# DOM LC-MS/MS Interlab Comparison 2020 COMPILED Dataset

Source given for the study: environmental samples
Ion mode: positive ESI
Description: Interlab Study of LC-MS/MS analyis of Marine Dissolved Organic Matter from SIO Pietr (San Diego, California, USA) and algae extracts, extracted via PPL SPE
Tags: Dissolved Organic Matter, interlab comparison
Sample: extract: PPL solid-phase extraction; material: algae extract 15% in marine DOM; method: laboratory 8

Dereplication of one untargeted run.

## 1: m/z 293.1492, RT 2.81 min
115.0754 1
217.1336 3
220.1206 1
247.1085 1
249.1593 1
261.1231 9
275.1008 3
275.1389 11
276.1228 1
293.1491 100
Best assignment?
Ion formula C15H21N2O4+; adduct and structure open. (p = 0.99).
Peaks:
- m/z 293.1491 precursor
- m/z 276.1228 C15H18NO4+ loss of NH3
- m/z 275.1389 C15H19N2O3+ loss of H2O
- m/z 261.1231 C14H17N2O3+ loss of CH4O
- m/z 249.1593 C14H21N2O2+ loss of CO2
- m/z 247.1085 C13H15N2O3+ loss of C2H6O
- m/z 220.1206 C12H16N2O2+•
- m/z 217.1336 C13H17N2O+ loss of C2H4O3
- m/z 115.0754 C6H11O2+

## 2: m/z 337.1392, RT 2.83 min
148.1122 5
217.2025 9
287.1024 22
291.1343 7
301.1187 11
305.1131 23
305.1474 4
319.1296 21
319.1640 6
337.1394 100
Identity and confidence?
Tentative composition C16H21N2O6+. (p = 0.81).
Peaks:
- m/z 337.1394 precursor
- m/z 319.1296 C16H19N2O5+ loss of H2O
- m/z 305.1131 C15H17N2O5+ loss of CH4O
- m/z 301.1187 C16H17N2O4+ loss of 2 H2O
- m/z 291.1343 C15H19N2O4+ loss of CH2O2
- m/z 287.1024 C15H15N2O4+ loss of CH6O2
- m/z 148.1122 C10H14N+

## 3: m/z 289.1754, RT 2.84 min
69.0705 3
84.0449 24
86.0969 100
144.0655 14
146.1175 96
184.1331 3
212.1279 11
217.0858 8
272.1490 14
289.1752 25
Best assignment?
Ion C13H25N2O5+, likely [M+H]+ of C13H24N2O5; structure open. Class: Carboxylic acids and derivatives. (p = 1.00).
Candidates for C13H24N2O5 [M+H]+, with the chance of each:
- COC(=O)C(N)CCC(=O)NC(CC(C)C)C(=O)OC (in silico) 0.13
- something else 0.87
Peaks:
- m/z 289.1752 precursor
- m/z 272.1490 C13H22NO5+ loss of NH3
- m/z 212.1279 C11H18NO3+ loss of C2H7NO2
- m/z 146.1175 C7H16NO2+
- m/z 144.0655 C6H10NO3+
- m/z 86.0969 C5H12N+
- m/z 84.0449 C4H6NO+

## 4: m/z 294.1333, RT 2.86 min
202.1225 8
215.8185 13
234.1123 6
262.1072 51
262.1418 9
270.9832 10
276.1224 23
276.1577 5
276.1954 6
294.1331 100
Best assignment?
Ion formula C15H20NO5+; adduct and structure open. (p = 1.00).
Peaks:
- m/z 294.1331 precursor
- m/z 262.1072 C14H16NO4+ loss of CH4O
- m/z 234.1123 C13H16NO3+ loss of C2H4O2
- m/z 202.1225 C13H16NO+ loss of C2H4O4

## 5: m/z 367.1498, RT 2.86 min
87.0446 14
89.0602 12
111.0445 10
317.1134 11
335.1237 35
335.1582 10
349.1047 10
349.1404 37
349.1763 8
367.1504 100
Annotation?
Ion C17H23N2O7+, likely [M+H]+ of C17H22N2O7; structure open. (p = 0.84).
Peaks:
- m/z 367.1504 precursor
- m/z 349.1404 C17H21N2O6+ loss of H2O
- m/z 335.1237 C16H19N2O6+ loss of CH4O
- m/z 317.1134 C16H17N2O5+ loss of CH6O2
- m/z 111.0445 C6H7O2+
- m/z 89.0602 C4H9O2+
- m/z 87.0446 C4H7O2+

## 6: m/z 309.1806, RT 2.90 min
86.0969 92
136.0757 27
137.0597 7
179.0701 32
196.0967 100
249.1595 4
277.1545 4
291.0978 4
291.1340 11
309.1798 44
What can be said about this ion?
Level 3: related to the [M+H]+ ion of Ile-Tyr, CCC(C)C(N)C(=O)NC(Cc1ccc(O)cc1)C(=O)O, with +CH2 (+14.0157 Da). So [M+H]+ of C16H24N2O4. The link is tentative.
Peaks:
- m/z 309.1798 precursor
- m/z 249.1595 C14H21N2O2+ loss of C2H4O2
- m/z 196.0967 C10H14NO3+
- m/z 179.0701 C10H11O3+
- m/z 137.0597 C8H9O2+
- m/z 136.0757 C8H10NO+
- m/z 86.0969 C5H12N+

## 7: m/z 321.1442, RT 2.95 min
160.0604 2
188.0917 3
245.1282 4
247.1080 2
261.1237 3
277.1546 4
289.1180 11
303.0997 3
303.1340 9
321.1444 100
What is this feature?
Ion formula C16H21N2O5+; adduct and structure open. (p = 0.99).
Peaks:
- m/z 321.1444 precursor
- m/z 303.1340 C16H19N2O4+ loss of H2O
- m/z 289.1180 C15H17N2O4+ loss of CH4O
- m/z 277.1546 C15H21N2O3+ loss of CO2
- m/z 261.1237 C14H17N2O3+ loss of C2H4O2
- m/z 247.1080 C13H15N2O3+ loss of C3H6O2
- m/z 245.1282 C14H17N2O2+ loss of C2H4O3
- m/z 188.0917 C8H14NO4+
- m/z 160.0604 C6H10NO4+

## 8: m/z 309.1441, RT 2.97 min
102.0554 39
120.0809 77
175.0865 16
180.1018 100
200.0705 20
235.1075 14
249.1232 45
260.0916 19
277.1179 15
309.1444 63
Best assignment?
Ion formula C15H21N2O5+; adduct and structure open. Class: Carboxylic acids and derivatives. (p = 1.00).
Peaks:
- m/z 309.1444 precursor
- m/z 277.1179 C14H17N2O4+ loss of CH4O
- m/z 260.0916 C14H14NO4+ loss of CH7NO
- m/z 249.1232 C13H17N2O3+ loss of C2H4O2
- m/z 235.1075 C12H15N2O3+ loss of C3H6O2
- m/z 200.0705 C12H10NO2+
- m/z 180.1018 C10H14NO2+
- m/z 175.0865 C10H11N2O+
- m/z 120.0809 C8H10N+
- m/z 102.0554 C4H8NO2+

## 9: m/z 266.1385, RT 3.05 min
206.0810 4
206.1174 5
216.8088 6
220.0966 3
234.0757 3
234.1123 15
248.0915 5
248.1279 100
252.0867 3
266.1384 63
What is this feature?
Ion formula C14H20NO4+; adduct and structure open. (p = 1.00).
Peaks:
- m/z 266.1384 precursor
- m/z 248.1279 C14H18NO3+ loss of H2O
- m/z 234.1123 C13H16NO3+ loss of CH4O
- m/z 206.1174 C12H16NO2+ loss of C2H4O2
- m/z 206.0810 C11H12NO3+ loss of C3H8O

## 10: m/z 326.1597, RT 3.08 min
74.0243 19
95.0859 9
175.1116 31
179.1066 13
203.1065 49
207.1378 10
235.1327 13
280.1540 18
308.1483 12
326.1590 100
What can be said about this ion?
Ion C16H24NO6+, likely [M+H]+ of C16H23NO6; structure open. Class: Carboxylic acids and derivatives. (p = 0.95).
Peaks:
- m/z 326.1590 precursor
- m/z 280.1540 C15H22NO4+ loss of CH2O2
- m/z 235.1327 C14H19O3+ loss of C2H5NO3
- m/z 207.1378 C13H19O2+
- m/z 203.1065 C13H15O2+
- m/z 179.1066 C11H15O2+
- m/z 175.1116 C12H15O+
- m/z 95.0859 C7H11+
- m/z 74.0243 C2H4NO2+

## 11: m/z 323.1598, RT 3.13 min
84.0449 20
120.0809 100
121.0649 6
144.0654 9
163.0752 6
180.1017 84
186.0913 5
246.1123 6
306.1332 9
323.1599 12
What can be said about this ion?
Ion formula C16H23N2O5+; adduct and structure open. Class: Carboxylic acids and derivatives. (p = 1.00).
Peaks:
- m/z 323.1599 precursor
- m/z 306.1332 C16H20NO5+ loss of NH3
- m/z 246.1123 C14H16NO3+ loss of C2H7NO2
- m/z 186.0913 C12H12NO+
- m/z 180.1017 C10H14NO2+
- m/z 163.0752 C10H11O2+
- m/z 144.0654 C6H10NO3+
- m/z 121.0649 C8H9O+
- m/z 120.0809 C8H10N+
- m/z 84.0449 C4H6NO+

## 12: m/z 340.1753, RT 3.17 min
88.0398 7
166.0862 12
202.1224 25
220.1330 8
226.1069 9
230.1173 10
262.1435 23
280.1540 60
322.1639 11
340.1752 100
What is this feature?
Ion C17H26NO6+, likely [M+H]+ of C17H25NO6; structure open. Class: Carboxylic acids and derivatives. (p = 0.92).
Peaks:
- m/z 340.1752 precursor
- m/z 280.1540 C15H22NO4+ loss of C2H4O2
- m/z 262.1435 C15H20NO3+ loss of C2H6O3
- m/z 230.1173 C14H16NO2+
- m/z 226.1069 C11H16NO4+
- m/z 220.1330 C13H18NO2+
- m/z 202.1224 C13H16NO+
- m/z 166.0862 C9H12NO2+
- m/z 88.0398 C3H6NO2+

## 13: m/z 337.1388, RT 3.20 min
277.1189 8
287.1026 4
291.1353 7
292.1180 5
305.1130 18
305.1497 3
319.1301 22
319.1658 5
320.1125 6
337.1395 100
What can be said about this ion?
Tentative composition C16H21N2O6+. (p = 0.81).
Peaks:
- m/z 337.1395 precursor
- m/z 320.1125 C16H18NO6+ loss of NH3
- m/z 319.1301 C16H19N2O5+ loss of H2O
- m/z 305.1130 C15H17N2O5+ loss of CH4O
- m/z 292.1180 C15H18NO5+ loss of CH3NO
- m/z 291.1353 C15H19N2O4+ loss of CH2O2
- m/z 287.1026 C15H15N2O4+ loss of CH6O2
- m/z 277.1189 C14H17N2O4+ loss of C2H4O2

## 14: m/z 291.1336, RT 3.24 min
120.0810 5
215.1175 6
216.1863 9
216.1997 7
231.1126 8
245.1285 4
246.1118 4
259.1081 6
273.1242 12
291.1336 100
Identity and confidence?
Ion formula C15H19N2O4+; adduct and structure open. (p = 0.99).
Peaks:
- m/z 291.1336 precursor
- m/z 273.1242 C15H17N2O3+ loss of H2O
- m/z 259.1081 C14H15N2O3+ loss of CH4O
- m/z 245.1285 C14H17N2O2+ loss of CH2O2
- m/z 231.1126 C13H15N2O2+ loss of C2H4O2
- m/z 215.1175 C13H15N2O+ loss of C2H4O3
- m/z 120.0810 C8H10N+

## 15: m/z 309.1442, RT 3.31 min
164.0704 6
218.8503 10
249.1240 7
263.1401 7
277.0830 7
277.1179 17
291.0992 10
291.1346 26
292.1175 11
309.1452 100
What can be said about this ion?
Ion formula C15H21N2O5+; adduct and structure open. (p = 0.98).
Peaks:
- m/z 309.1452 precursor
- m/z 292.1175 C15H18NO5+ loss of NH3
- m/z 291.1346 C15H19N2O4+ loss of H2O
- m/z 277.1179 C14H17N2O4+ loss of CH4O
- m/z 263.1401 C14H19N2O3+ loss of CH2O2
- m/z 249.1240 C13H17N2O3+ loss of C2H4O2
- m/z 164.0704 C9H10NO2+

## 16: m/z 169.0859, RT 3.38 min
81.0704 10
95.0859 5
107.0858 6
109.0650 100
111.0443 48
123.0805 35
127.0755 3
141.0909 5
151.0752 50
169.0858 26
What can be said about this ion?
Ion formula C9H13O3+; adduct and structure open. (p = 1.00).
Peaks:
- m/z 169.0858 precursor
- m/z 151.0752 C9H11O2+ loss of H2O
- m/z 141.0909 C8H13O2+ loss of CO
- m/z 123.0805 C8H11O+ loss of CH2O2
- m/z 111.0443 C6H7O2+ loss of C3H6O
- m/z 109.0650 C7H9O+ loss of C2H4O2
- m/z 107.0858 C8H11+ loss of CH2O3
- m/z 95.0859 C7H11+ loss of C2H2O3
- m/z 81.0704 C6H9+ loss of C3H4O3

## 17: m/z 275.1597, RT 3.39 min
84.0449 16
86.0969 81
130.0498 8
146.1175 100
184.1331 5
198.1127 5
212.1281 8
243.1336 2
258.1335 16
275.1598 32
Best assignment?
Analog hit: gamma-Glutamylleucine | CC(C)CC(N=C(O)CCC(N)C(=O)O)C(=O)O | [M+H]+ | delta +14.0157 | +CH2. That gives C12H22N2O5 ([M+H]+). Likely change: one more CH2 (methylated form or homolog).
Peaks:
- m/z 275.1598 precursor
- m/z 258.1335 C12H20NO5+ loss of NH3
- m/z 243.1336 C11H19N2O4+ loss of CH4O
- m/z 212.1281 C11H18NO3+ loss of CH5NO2
- m/z 198.1127 C10H16NO3+ loss of C2H7NO2
- m/z 184.1331 C10H18NO2+ loss of C2H5NO3
- m/z 146.1175 C7H16NO2+
- m/z 130.0498 C5H8NO3+
- m/z 86.0969 C5H12N+
- m/z 84.0449 C4H6NO+

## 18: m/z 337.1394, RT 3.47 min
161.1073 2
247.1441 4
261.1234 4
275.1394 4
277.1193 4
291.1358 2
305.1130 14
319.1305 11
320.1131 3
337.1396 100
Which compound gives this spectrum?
Ion formula C16H21N2O6+; adduct and structure open. (p = 1.00).
Peaks:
- m/z 337.1396 precursor
- m/z 320.1131 C16H18NO6+ loss of NH3
- m/z 305.1130 C15H17N2O5+ loss of CH4O
- m/z 277.1193 C14H17N2O4+ loss of C2H4O2
- m/z 275.1394 C15H19N2O3+ loss of CH2O3
- m/z 261.1234 C14H17N2O3+ loss of C2H4O3
- m/z 247.1441 C14H19N2O2+ loss of C2H2O4
- m/z 161.1073 C10H13N2+

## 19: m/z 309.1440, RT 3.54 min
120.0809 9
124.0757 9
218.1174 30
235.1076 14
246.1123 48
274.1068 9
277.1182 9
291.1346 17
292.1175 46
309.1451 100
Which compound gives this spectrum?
Ion formula C15H21N2O5+; adduct and structure open. (p = 0.99).
Peaks:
- m/z 309.1451 precursor
- m/z 292.1175 C15H18NO5+ loss of NH3
- m/z 291.1346 C15H19N2O4+ loss of H2O
- m/z 277.1182 C14H17N2O4+ loss of CH4O
- m/z 246.1123 C14H16NO3+ loss of CH5NO2
- m/z 235.1076 C12H15N2O3+ loss of C3H6O2
- m/z 218.1174 C13H16NO2+ loss of C2H5NO3
- m/z 124.0757 C7H10NO+
- m/z 120.0809 C8H10N+

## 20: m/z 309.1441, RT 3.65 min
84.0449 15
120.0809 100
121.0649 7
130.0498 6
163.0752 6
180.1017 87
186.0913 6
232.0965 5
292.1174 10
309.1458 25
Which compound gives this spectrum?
Ion C15H21N2O5+, likely [M+H]+ of C15H20N2O5; structure open. Class: Carboxylic acids and derivatives. (p = 1.00).
Candidates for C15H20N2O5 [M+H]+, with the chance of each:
- COC(=O)C(Cc1ccccc1)NC(=O)CCC(N)C(=O)O (in silico) 0.23
- something else 0.77
Peaks:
- m/z 309.1458 precursor
- m/z 232.0965 C13H14NO3+ loss of C2H7NO2
- m/z 186.0913 C12H12NO+
- m/z 180.1017 C10H14NO2+
- m/z 163.0752 C10H11O2+
- m/z 130.0498 C5H8NO3+
- m/z 121.0649 C8H9O+
- m/z 120.0809 C8H10N+
- m/z 84.0449 C4H6NO+

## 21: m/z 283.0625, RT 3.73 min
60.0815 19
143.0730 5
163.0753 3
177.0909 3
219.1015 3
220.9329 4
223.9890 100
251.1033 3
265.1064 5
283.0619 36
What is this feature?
No annotation.

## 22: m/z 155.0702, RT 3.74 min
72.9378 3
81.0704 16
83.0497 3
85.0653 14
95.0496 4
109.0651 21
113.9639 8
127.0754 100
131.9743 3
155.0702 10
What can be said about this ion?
Ion formula C8H11O3+; adduct and structure open. (p = 1.00).
Peaks:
- m/z 155.0702 precursor
- m/z 127.0754 C7H11O2+ loss of CO
- m/z 109.0651 C7H9O+ loss of CH2O2
- m/z 85.0653 C5H9O+ loss of C3H2O2
- m/z 81.0704 C6H9+ loss of C2H2O3

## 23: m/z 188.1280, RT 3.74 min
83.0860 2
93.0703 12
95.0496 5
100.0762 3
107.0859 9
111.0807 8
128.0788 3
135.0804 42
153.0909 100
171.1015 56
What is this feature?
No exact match. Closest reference: gamma-Octanolactone, CCCCC1CCC(=O)O1 ([M+NH4]+ 160.1332), shifted by +27.9949 (+CO). That gives C9H14O3 ([M+NH4]+). Treat the relationship as a lead only.
Peaks:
- m/z 171.1015 C9H15O3+ loss of NH3
- m/z 153.0909 C9H13O2+ loss of H2O + NH3
- m/z 135.0804 C9H11O+ loss of 2 H2O + NH3
- m/z 111.0807 C7H11O+ loss of C2H7NO2
- m/z 107.0859 C8H11+ loss of CH7NO3
- m/z 100.0762 C5H10NO+ loss of C4H8O2
- m/z 95.0496 C6H7O+ loss of C3H11NO2
- m/z 83.0860 C6H11+

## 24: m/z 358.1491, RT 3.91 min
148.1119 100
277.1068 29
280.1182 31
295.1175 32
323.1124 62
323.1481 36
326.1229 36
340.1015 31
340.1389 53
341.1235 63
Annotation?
Ion formula C16H24NO8+; adduct and structure open. (p = 0.99).
Peaks:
- m/z 341.1235 C16H21O8+ loss of NH3
- m/z 340.1389 C16H22NO7+ loss of H2O
- m/z 323.1124 C16H19O7+ loss of H2O + NH3
- m/z 295.1175 C15H19O6+ loss of CH5NO2
- m/z 280.1182 C14H18NO5+ loss of C2H6O3
- m/z 277.1068 C15H17O5+ loss of CH7NO3
- m/z 148.1119 C10H14N+

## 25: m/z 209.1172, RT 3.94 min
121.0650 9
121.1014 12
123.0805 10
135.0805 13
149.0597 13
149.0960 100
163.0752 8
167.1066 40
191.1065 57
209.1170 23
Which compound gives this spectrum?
Ion formula C12H17O3+; adduct and structure open. (p = 1.00).
Peaks:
- m/z 209.1170 precursor
- m/z 191.1065 C12H15O2+ loss of H2O
- m/z 167.1066 C10H15O2+ loss of C2H2O
- m/z 163.0752 C10H11O2+ loss of C2H6O
- m/z 149.0960 C10H13O+ loss of C2H4O2
- m/z 149.0597 C9H9O2+ loss of C3H8O
- m/z 135.0805 C9H11O+ loss of C3H6O2
- m/z 123.0805 C8H11O+ loss of C4H6O2
- m/z 121.1014 C9H13+ loss of C3H4O3
- m/z 121.0650 C8H9O+ loss of C4H8O2

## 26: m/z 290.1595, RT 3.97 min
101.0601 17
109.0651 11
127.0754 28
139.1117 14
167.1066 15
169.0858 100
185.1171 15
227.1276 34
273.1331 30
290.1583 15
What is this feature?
Ion formula C13H24NO6+; adduct and structure open. (p = 0.99).
Peaks:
- m/z 290.1583 precursor
- m/z 273.1331 C13H21O6+ loss of NH3
- m/z 227.1276 C12H19O4+ loss of CH5NO2
- m/z 185.1171 C10H17O3+
- m/z 169.0858 C9H13O3+
- m/z 167.1066 C10H15O2+
- m/z 139.1117 C9H15O+
- m/z 127.0754 C7H11O2+
- m/z 109.0651 C7H9O+
- m/z 101.0601 C5H9O2+

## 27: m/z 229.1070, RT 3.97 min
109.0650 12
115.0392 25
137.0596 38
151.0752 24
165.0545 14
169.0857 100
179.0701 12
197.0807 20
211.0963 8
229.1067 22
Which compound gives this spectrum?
Ion C11H17O5+, likely [M+H]+ of C11H16O5; structure open. (p = 0.95).
Peaks:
- m/z 229.1067 precursor
- m/z 211.0963 C11H15O4+ loss of H2O
- m/z 197.0807 C10H13O4+ loss of CH4O
- m/z 179.0701 C10H11O3+ loss of CH6O2
- m/z 169.0857 C9H13O3+ loss of C2H4O2
- m/z 165.0545 C9H9O3+ loss of C2H8O2
- m/z 151.0752 C9H11O2+ loss of C2H6O3
- m/z 137.0596 C8H9O2+ loss of C3H8O3
- m/z 115.0392 C5H7O3+
- m/z 109.0650 C7H9O+

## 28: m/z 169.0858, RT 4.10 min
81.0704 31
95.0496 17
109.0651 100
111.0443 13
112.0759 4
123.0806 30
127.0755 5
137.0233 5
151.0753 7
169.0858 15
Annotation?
Ion C9H13O3+, likely [M+H]+ of C9H12O3; structure open. (p = 0.94).
Candidates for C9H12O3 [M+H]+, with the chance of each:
- 3-methyl-2-(3-oxobutyl)-2H-furan-5-one, CC(=O)CCC1OC(=O)C=C1C 0.40
- 3,5-dimethyl-5-(2-oxopropyl)furan-2-one, CC(=O)CC1(C)C=C(C)C(=O)O1 0.10
- CC(=O)CCC1=C(C)COC1=O (in silico) 0.05
- something else 0.45
Peaks:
- m/z 169.0858 precursor
- m/z 151.0753 C9H11O2+ loss of H2O
- m/z 127.0755 C7H11O2+ loss of C2H2O
- m/z 123.0806 C8H11O+ loss of CH2O2
- m/z 111.0443 C6H7O2+ loss of C3H6O
- m/z 109.0651 C7H9O+ loss of C2H4O2
- m/z 95.0496 C6H7O+ loss of C3H6O2
- m/z 81.0704 C6H9+ loss of C3H4O3

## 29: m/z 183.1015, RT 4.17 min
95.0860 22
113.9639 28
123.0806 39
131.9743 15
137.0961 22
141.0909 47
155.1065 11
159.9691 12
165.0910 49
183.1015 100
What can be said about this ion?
Ion formula C10H15O3+; adduct and structure open. (p = 1.00).
Peaks:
- m/z 183.1015 precursor
- m/z 165.0910 C10H13O2+ loss of H2O
- m/z 155.1065 C9H15O2+ loss of CO
- m/z 141.0909 C8H13O2+ loss of C2H2O
- m/z 137.0961 C9H13O+ loss of CH2O2
- m/z 123.0806 C8H11O+ loss of C2H4O2
- m/z 95.0860 C7H11+ loss of C3H4O3

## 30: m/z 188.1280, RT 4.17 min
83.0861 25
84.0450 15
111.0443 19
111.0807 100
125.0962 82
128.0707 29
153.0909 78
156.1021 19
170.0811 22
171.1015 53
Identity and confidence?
Ion formula C9H18NO3+; adduct and structure open. (p = 1.00).
Peaks:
- m/z 171.1015 C9H15O3+ loss of NH3
- m/z 156.1021 C8H14NO2+ loss of CH4O
- m/z 153.0909 C9H13O2+ loss of H2O + NH3
- m/z 125.0962 C8H13O+ loss of CH5NO2
- m/z 111.0807 C7H11O+ loss of C2H7NO2
- m/z 111.0443 C6H7O2+ loss of C3H11NO
- m/z 83.0861 C6H11+
